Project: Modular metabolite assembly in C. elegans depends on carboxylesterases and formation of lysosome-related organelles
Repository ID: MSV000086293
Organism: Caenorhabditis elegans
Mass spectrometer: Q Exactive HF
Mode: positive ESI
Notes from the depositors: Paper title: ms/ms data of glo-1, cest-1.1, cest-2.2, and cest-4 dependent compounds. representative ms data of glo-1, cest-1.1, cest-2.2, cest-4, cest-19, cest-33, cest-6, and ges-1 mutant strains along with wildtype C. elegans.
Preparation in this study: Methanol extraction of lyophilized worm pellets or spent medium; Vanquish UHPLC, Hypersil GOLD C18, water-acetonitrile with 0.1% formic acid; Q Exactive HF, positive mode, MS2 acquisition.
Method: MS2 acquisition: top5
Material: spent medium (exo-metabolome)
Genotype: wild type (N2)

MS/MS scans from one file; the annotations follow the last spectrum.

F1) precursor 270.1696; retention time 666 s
53.035 2
57.071 2 C4H9+
62.061 25
67.055 4 C5H7+
69.071 20 C5H9+
81.070 29 C6H9+
83.050 4 C5H7O+
83.086 2 C6H11+
86.097 3
92.031 3
93.070 11 C7H9+
93.896 2
95.050 4 C6H7O+
95.086 19 C7H11+
97.065 6 C6H9O+
106.050 3
107.086 14 C8H11+
109.065 50 C7H9O+
121.101 7 C9H13+
123.081 5 C8H11O+
123.117 7 C9H15+
132.082 2
137.132 18 C10H17+
147.117 15 C11H15+
165.127 43 C11H17O+
224.164 22
252.157 2
270.170 100 precursor
F2) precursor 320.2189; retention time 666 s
58.066 4 C3H8N+
62.061 7 C2H8NO+
86.097 20 C5H12N+
91.055 10 C7H7+
118.120 3
119.086 6 C9H11+
144.047 3
178.971 3
179.846 2
196.767 2
216.060 3
228.233 8 C14H30NO+ loss of C3HNaO2
243.744 2
306.256 3
320.219 100 precursor
F3) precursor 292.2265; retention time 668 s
62.061 100 C2H8NO+
67.055 9 C5H7+
79.055 7 C6H7+
81.070 11 C6H9+
91.055 8 C7H7+
93.070 12 C7H9+
95.086 19 C7H11+
105.070 7 C8H9+
107.086 11 C8H11+
109.101 4 C8H13+
119.086 10 C9H11+
121.101 12 C9H13+
130.065 9 C9H8N+
130.086 4 C6H12NO2+
131.085 6 C10H11+
133.101 14 C10H13+
135.080 7 C9H11O+
135.117 9 C10H15+
147.117 20 C11H15+
149.096 7 C10H13O+
149.132 4 C11H17+
157.101 4 C12H13+
171.117 5
189.164 18 C14H21+
203.180 4 C15H23+ loss of C3H7NO2
213.164 15 C16H21+ loss of C2H9NO2
231.174 20 C16H23O+ loss of C2H7NO
292.227 24 precursor

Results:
F1 (270.1696): Composition C14H24NO4+; not identified further. Estimated probability 1.00.
F2 (320.2189): Composition C17H31NNaO3+; not identified further. This ion alone may not settle the call.
F3 (292.2265): Fragments are those of a N-acylethanolamine. Mass fits NAE 16:4, C18H29NO2, as [M+H]+.
